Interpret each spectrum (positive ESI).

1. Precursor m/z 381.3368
83.086: 18 C6H11+
97.101: 77 C7H13+
109.101: 26 C8H13+
123.117: 15 C9H15+
125.133: 20 C9H17+
139.112: 16 C9H15O+
141.128: 37 C9H17O+
143.107: 98 C8H15O2+
165.164: 15 C12H21+
381.337: 100 C24H45O3+ (precursor)
Identity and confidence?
Ion formula probably C24H45O3+. RT 671 s.

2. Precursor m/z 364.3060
85.101: 65 C6H13+
87.044: 8 C4H7O2+
89.060: 10
91.039: 10 C3H7O3+
117.055: 100 C5H9O3+
117.091: 8 C6H13O2+
131.070: 16 C6H11O3+
149.081: 8 C6H13O4+
179.092: 28 C7H15O5+
207.123: 11 C9H19O5+
Annotation?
Ion C19H42NO5+, likely [M+NH4]+ of C19H38O5; structure open. RT 672 s.
Ranked candidates for C19H38O5 [M+NH4]+: methyl 2-[2-(2-dodecoxyethoxy)ethoxy]acetate, CCCCCCCCCCCCOCCOCCOCC(=O)OC (0.43); something else (0.57)

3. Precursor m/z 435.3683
81.070: 13 C6H9+
83.086: 12 C6H11+
85.101: 100 C6H13+
89.060: 29
95.086: 15 C7H11+
107.086: 9 C8H11+
109.101: 12 C8H13+
117.091: 24 C6H13O2+
121.101: 9 C9H13+
133.086: 15
What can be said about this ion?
Ion C24H51O6+, likely [M+H]+ of C24H50O6; structure open. Class: Organooxygen compounds. RT 677 s.
Ranked candidates for C24H50O6 [M+H]+: CCCCCCCCCCCCOCC(C)OCC(C)OCCOCCOCCO (0.16); CCCCCCCCCCCCCCOCCOCCOCCOCCOCCO (0.13); CCCCCCCCCCOCC(C)OCC(C)OCC(C)OCC(C)OCCO (in silico) (0.05); something else (0.66)

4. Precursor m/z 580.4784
81.070: 18 C6H9+
83.086: 14 C6H11+
95.086: 18 C7H11+
97.101: 19 C7H13+
101.096: 17 C6H13O+
109.101: 17 C8H13+
113.133: 28 C8H17+
117.091: 100 C6H13O2+
171.175: 16 C11H23O+
175.133: 16 C9H19O3+
What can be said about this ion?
The ion is C31H66NO8+. Another ion of the same compound would help confirm this. RT 685 s.

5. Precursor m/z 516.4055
81.070: 10 C6H9+
93.070: 9 C7H9+
95.086: 13 C7H11+
99.081: 100 C6H11O+
107.086: 13 C8H11+
109.101: 11 C8H13+
119.086: 11 C9H11+
145.101: 11 C11H13+
147.117: 14 C11H15+
149.096: 10 C10H13O+
Best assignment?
The ion is C32H54NO4+. RT 697 s.

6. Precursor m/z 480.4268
81.070: 7 C6H9+
85.101: 10 C6H13+
89.060: 100
95.086: 8 C7H11+
103.076: 19 C5H11O2+
133.086: 46
147.102: 23 C7H15O3+
191.128: 9 C9H19O4+
267.181: 17 C12H27O6+
281.196: 8 C13H29O6+
Best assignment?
Ion C26H58NO6+, likely [M+NH4]+ of C26H54O6; structure open. Class: Organooxygen compounds. RT 699 s.
Ranked candidates for C26H54O6 [M+NH4]+: CCCCCCCCCCCCCCOCC(C)OCC(C)OCCOCCOCCO (0.21); 2-[2-[2-[2-(2-hexadecoxyethoxy)ethoxy]ethoxy]ethoxy]ethanol, CCCCCCCCCCCCCCCCOCCOCCOCCOCCOCCO (0.04); something else (0.75)

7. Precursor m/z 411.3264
81.070: 16 C6H9+
95.086: 19 C7H11+
109.101: 18 C8H13+
123.117: 15 C9H15+
173.096: 71 C12H13O+
175.112: 28 C12H15O+
191.107: 100 C12H15O2+
215.143: 14 C15H19O+
393.317: 35 C28H41O+ loss of H2O
411.329: 49 C28H43O2+ (precursor)
Best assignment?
The ion is C28H43O2+. Class: Steroids and steroid derivatives. RT 708 s.

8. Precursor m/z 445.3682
81.070: 15 C6H9+
83.086: 13 C6H11+
95.086: 15 C7H11+
97.101: 10 C7H13+
109.101: 12 C8H13+
149.096: 10 C10H13O+
163.112: 9 C11H15O+
165.091: 100 C10H13O2+
205.123: 16 C13H17O2+
427.363: 15
Best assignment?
The ion is C29H49O3+. Class: Prenol lipids. RT 711 s.
Ranked candidates for C29H48O3 [M+H]+: Cc1c(C)c2c(c(C)c1O)CC(=O)C(C)(CCCC(C)CCCC(C)CCCC(C)C)O2 (0.09); Cc1c(C)c2c(c(C)c1O)CCC(C)(CCCC(C)CCCC(C)CCCC1(C)CO1)O2 (in silico) (0.07); Cc1c(C)c2c(c(C)c1O)CCC(C)(CCCC(C)CCCC(C)CCC1OC1(C)C)O2 (in silico) (0.03); something else (0.81)

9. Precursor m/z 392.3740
85.101: 17 C6H13+
89.060: 100
97.101: 4
107.070: 6 C4H11O3+
133.086: 24
149.024: 44
150.027: 22
151.097: 62 C6H15O4+
167.034: 4
375.348: 11 C22H47O4+ loss of NH3
Identity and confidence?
Ion C22H50NO4+, likely [M+NH4]+ of C22H46O4; structure open. RT 716 s.
Ranked candidates for C22H46O4 [M+NH4]+: 2-[2-(2-hexadecoxyethoxy)ethoxy]ethanol, CCCCCCCCCCCCCCCCOCCOCCOCCO (0.52); 2-[2-[2-(2-hexyldecoxy)ethoxy]ethoxy]ethanol, CCCCCCCCC(CCCCCC)COCCOCCOCCO (0.04); CC(C)CCCCCCCCCCCCCOCCOCCOCCO (in silico) (0.03); something else (0.41)

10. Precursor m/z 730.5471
81.070: 8 C6H9+
95.086: 9 C7H11+
109.101: 7 C8H13+
125.096: 6 C8H13O+
244.227: 12 C14H30NO2+
292.300: 26 C20H38N+
310.311: 29 C20H40NO+
518.495: 8 C34H64NO2+
536.504: 100 C34H66NO3+
554.515: 20 C34H68NO4+
Identity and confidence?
Ion C40H76NO10+, likely [M+H]+ of C40H75NO10; structure open. Class: Sphingolipids. RT 730 s.
Ranked candidates for C40H75NO10 [M+H]+: CCCCCCC=CCCCCCCCCCC(O)C(COC1OC(C(=O)O)C(O)C(O)C1O)NC(=O)C(O)CCCCCCCCCCCC (0.45); something else (0.55)

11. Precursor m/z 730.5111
81.070: 10 C6H9+
95.086: 13 C7H11+
107.086: 11 C8H11+
125.096: 16 C8H13O+
244.228: 10 C14H30NO2+
292.301: 25 C20H38N+
310.310: 22 C20H40NO+
461.328: 14
536.504: 100 C34H66NO3+
554.515: 20 C34H68NO4+
Which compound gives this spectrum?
The ion is C39H72NO11+. RT 733 s.

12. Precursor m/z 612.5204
76.040: 100 C2H6NO2+
81.070: 14 C6H9+
83.086: 12 C6H11+
95.086: 17 C7H11+
97.101: 13 C7H13+
121.101: 17 C9H13+
135.117: 15 C10H15+
233.227: 14 C17H29+
326.270: 82 C19H36NO3+
344.280: 16 C19H38NO4+
Best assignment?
The ion is C36H70NO6+. Class: Carboxylic acids and derivatives. RT 775 s.

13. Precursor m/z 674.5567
81.070: 8 C6H9+
95.086: 9 C7H11+
109.101: 6 C8H13+
242.248: 24 C15H32NO+
252.269: 18 C17H34N+
270.280: 31 C17H36NO+
288.291: 7 C17H38NO2+
476.483: 5 C32H62NO+
494.494: 100 C32H64NO2+
512.505: 23 C32H66NO3+
What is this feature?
Ion C38H76NO8+, likely [M+H]+ of C38H75NO8; structure open. Class: Sphingolipids. RT 779 s.

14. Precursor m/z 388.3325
83.086: 3
89.060: 9
91.054: 12 C7H7+
97.101: 4
111.117: 2
132.102: 2
133.086: 5
134.071: 100 C7H8N3+
296.331: 7
Best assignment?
Ion C24H42N3O+; neutral C24H41N3O, RDBE 6; structure open. RT 782 s.

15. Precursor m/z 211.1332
81.070: 68 C6H9+
95.086: 82 C7H11+
105.070: 67 C8H9+
119.086: 67 C9H11+ loss of C3H8O3
133.101: 90
147.117: 89 C11H15+ loss of CH2O2 + H2O
151.112: 71 C10H15O+ loss of C2H4O2
165.091: 67 C10H13O2+ loss of C2H6O
165.128: 63 C11H17O+ loss of CH2O2
193.123: 100 C12H17O2+ loss of H2O
Identity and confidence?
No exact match. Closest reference: Methyl jasmonate, CCC=CCC1C(=O)CCC1CC(=O)OC ([M+H]+ 225.1485), shifted by -14.0157 (-CH2). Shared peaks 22, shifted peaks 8. That gives C12H18O3 ([M+H]+). The scaffold is a hypothesis. RT 843 s.

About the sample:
Source given for the study: environmental samples
MS platform: Q Exactive
Material: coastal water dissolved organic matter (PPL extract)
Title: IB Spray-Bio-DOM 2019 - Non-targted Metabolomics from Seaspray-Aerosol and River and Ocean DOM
Keywords: Sea Spray, Aerosol, DOM, Xenobiotics, Non-Targetd Metabolomics
